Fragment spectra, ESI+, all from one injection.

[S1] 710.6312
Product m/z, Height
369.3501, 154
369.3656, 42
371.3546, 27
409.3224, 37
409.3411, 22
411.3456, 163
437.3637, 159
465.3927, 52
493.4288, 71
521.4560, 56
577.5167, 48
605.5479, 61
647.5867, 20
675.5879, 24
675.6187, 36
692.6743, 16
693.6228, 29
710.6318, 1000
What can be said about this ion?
Ion formula C43H84NO6+; adduct and structure open. Likely class: Glycerolipids. Estimated probability 0.99. tR 9.3 min.
Fragment ions: 710.6318 = precursor | 675.6187 = C43H81NO4+• | 647.5867 = C41H77NO4+• | 605.5479 = C39H73O4+ loss of C4H11NO2 | 577.5167 = C37H69O4+ loss of C6H15NO2 | 521.4560 = C33H61O4+ loss of C10H23NO2 | 465.3927 = C29H53O4+ | 437.3637 = C27H49O4+ | 411.3456 = C25H47O4+ | 369.3501 = C27H45+

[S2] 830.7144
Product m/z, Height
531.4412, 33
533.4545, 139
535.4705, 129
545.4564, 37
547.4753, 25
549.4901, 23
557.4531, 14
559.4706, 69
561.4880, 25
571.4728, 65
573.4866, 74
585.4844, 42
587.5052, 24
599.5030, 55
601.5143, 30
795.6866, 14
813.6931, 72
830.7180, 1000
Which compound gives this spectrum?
Likely formula C52H92O6 ([M+NH4]+, ion C52H96NO6+). Estimated probability 0.98. tR 9.9 min.
Fragment ions: 830.7180 = precursor | 813.6931 = C52H93O6+ loss of NH3 | 795.6866 = C52H91O5+ loss of H2O + NH3 | 599.5030 = C39H67O4+ | 587.5052 = C38H67O4+ | 585.4844 = C38H65O4+ | 573.4866 = C37H65O4+ | 571.4728 = C37H63O4+ | 561.4880 = C36H65O4+ | 559.4706 = C36H63O4+ | 557.4531 = C36H61O4+ | 549.4901 = C35H65O4+ | 547.4753 = C35H63O4+ | 545.4564 = C35H61O4+ | 535.4705 = C34H63O4+ | 533.4545 = C34H61O4+ | 531.4412 = C34H59O4+

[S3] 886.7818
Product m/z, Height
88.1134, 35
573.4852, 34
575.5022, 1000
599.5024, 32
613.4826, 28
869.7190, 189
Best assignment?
Likely formula C56H100O6 ([M+NH4]+, ion C56H104NO6+). Estimated probability 0.99. tR 9.8 min.
Fragment ions: 575.5022 = C37H67O4+

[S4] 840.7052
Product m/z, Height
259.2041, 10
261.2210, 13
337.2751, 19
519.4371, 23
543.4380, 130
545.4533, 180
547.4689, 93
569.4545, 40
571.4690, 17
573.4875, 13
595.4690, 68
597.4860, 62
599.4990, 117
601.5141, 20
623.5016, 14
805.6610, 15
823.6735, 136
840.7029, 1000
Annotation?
The ion is best explained as C53H94NO6+. tR 9.6 min.
Fragment ions: 840.7029 = precursor | 623.5016 = C41H67O4+ | 597.4860 = C39H65O4+ | 595.4690 = C39H63O4+ | 573.4875 = C37H65O4+ | 571.4690 = C37H63O4+ | 569.4545 = C37H61O4+ | 547.4689 = C35H63O4+ | 545.4533 = C35H61O4+ | 543.4380 = C35H59O4+ | 337.2751 = C21H37O3+ | 261.2210 = C18H29O+ | 259.2041 = C18H27O+

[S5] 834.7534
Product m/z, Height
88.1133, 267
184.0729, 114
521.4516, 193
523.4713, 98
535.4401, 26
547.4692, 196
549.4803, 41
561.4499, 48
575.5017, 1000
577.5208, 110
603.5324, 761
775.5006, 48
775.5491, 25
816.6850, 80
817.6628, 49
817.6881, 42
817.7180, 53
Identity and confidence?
Ion formula C52H100NO6+; adduct and structure open. Estimated probability 0.92. tR 9.6 min.
Fragment ions: 603.5324 = C39H71O4+ | 577.5208 = C37H69O4+ | 575.5017 = C37H67O4+ | 547.4692 = C35H63O4+ | 523.4713 = C33H63O4+ | 184.0729 = C9H12O4+•

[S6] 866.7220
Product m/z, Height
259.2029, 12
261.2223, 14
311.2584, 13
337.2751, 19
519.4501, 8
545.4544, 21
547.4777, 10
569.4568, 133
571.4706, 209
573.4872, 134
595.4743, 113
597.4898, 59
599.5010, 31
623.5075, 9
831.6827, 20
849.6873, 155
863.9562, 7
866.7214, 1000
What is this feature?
Ion formula C55H96NO6+; adduct and structure open. Likely class: Glycerolipids. Estimated probability 0.99. tR 9.7 min.
Fragment ions: 866.7214 = precursor | 831.6827 = C55H91O5+ loss of H2O + NH3 | 623.5075 = C41H67O4+ | 599.5010 = C39H67O4+ | 597.4898 = C39H65O4+ | 595.4743 = C39H63O4+ | 573.4872 = C37H65O4+ | 571.4706 = C37H63O4+ | 569.4568 = C37H61O4+ | 545.4544 = C35H61O4+ | 337.2751 = C21H37O3+ | 311.2584 = C19H35O3+ | 261.2223 = C18H29O+

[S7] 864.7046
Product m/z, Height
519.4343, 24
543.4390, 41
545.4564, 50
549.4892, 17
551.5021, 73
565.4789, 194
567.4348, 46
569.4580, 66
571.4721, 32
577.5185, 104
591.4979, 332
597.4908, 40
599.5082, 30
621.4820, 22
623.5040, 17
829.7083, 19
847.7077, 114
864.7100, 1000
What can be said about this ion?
Ion formula C55H94NO6+; adduct and structure open. Estimated probability 0.99. tR 9.5 min.
Fragment ions: 864.7100 = precursor | 847.7077 = C55H93NO5+• | 623.5040 = C41H67O4+ | 597.4908 = C39H65O4+ | 591.4979 = C37H67O5+ | 577.5185 = C37H69O4+ | 571.4721 = C37H63O4+ | 569.4580 = C37H61O4+ | 551.5021 = C35H67O4+ | 549.4892 = C35H65O4+ | 545.4564 = C35H61O4+ | 543.4390 = C35H59O4+

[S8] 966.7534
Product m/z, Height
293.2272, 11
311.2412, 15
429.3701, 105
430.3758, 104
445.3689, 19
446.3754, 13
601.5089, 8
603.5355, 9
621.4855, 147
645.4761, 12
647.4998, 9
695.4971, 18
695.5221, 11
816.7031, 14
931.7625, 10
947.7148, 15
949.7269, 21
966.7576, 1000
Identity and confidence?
[M+NH4]+ of TG 60:13, C63H96O6 (rule-based lipid annotation). tR 9.8 min.
Fragment ions: 966.7576 = precursor | 949.7269 = C63H97O6+ loss of NH3 | 695.5221 = C44H71O6+ | 647.4998 = C43H67O4+ | 621.4855 = C41H65O4+ | 603.5355 = C39H71O4+ | 445.3689 = C29H49O3+ | 293.2272 = C22H29+

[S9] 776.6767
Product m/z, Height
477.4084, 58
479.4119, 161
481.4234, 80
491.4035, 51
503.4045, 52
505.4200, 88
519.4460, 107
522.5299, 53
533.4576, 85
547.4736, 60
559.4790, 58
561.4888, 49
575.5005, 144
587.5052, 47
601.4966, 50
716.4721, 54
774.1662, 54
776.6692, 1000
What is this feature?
Formula only (level 4): ion C48H90NO6+; adduct uncertain. tR 9.5 min.
Fragment ions: 776.6692 = precursor | 587.5052 = C38H67O4+ loss of C10H23NO2 | 575.5005 = C37H67O4+ | 561.4888 = C36H65O4+ | 547.4736 = C35H63O4+ | 533.4576 = C34H61O4+ | 481.4234 = C30H57O4+ | 479.4119 = C30H55O4+

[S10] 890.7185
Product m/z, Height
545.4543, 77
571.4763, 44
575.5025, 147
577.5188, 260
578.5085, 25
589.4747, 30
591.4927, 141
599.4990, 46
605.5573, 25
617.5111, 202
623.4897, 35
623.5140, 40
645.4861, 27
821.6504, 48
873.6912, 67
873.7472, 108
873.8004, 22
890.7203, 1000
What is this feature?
Best ion formula, uncertain: C57H96NO6+. tR 9.8 min.
Fragment ions: 890.7203 = precursor | 821.6504 = C52H87NO6+• | 645.4861 = C43H65O4+ | 623.5140 = C37H69NO6+• | 623.4897 = C40H65NO4+• | 617.5111 = C39H69O5+ | 577.5188 = C37H69O4+ | 575.5025 = C37H67O4+ | 571.4763 = C40H61NO+• | 545.4543 = C35H61O4+

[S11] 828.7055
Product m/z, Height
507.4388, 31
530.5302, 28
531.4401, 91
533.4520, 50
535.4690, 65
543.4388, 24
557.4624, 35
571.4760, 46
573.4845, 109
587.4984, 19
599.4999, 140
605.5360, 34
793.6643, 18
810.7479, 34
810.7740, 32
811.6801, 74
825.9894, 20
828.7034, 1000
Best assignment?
Ion formula C52H94NO6+; adduct and structure open. Estimated probability 0.94. tR 9.7 min.
Fragment ions: 828.7034 = precursor | 811.6801 = C52H91O6+ loss of NH3 | 605.5360 = C38H71NO4+• | 599.4999 = C39H67O4+ | 573.4845 = C37H65O4+ | 571.4760 = C37H63O4+ | 543.4388 = C35H59O4+ | 535.4690 = C34H63O4+ | 531.4401 = C34H59O4+ | 530.5302 = C36H68NO+ | 507.4388 = C32H59O4+

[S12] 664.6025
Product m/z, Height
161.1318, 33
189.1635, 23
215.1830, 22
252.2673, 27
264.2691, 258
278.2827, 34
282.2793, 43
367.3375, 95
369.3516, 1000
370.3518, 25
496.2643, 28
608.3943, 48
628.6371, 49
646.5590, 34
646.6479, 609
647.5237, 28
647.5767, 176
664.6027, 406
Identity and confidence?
Ion formula C45H78NO2+; adduct and structure open. Likely class: Steroids and steroid derivatives. Estimated probability 0.99. tR 9.2 min.
Fragment ions: 664.6027 = precursor | 647.5767 = C45H75O2+ loss of NH3 | 369.3516 = C27H45+ | 367.3375 = C27H43+ | 282.2793 = C18H36NO+ | 264.2691 = C18H34N+

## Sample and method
Sample origin: Homo sapiens
Clinical group: control
Material: plasma
Title: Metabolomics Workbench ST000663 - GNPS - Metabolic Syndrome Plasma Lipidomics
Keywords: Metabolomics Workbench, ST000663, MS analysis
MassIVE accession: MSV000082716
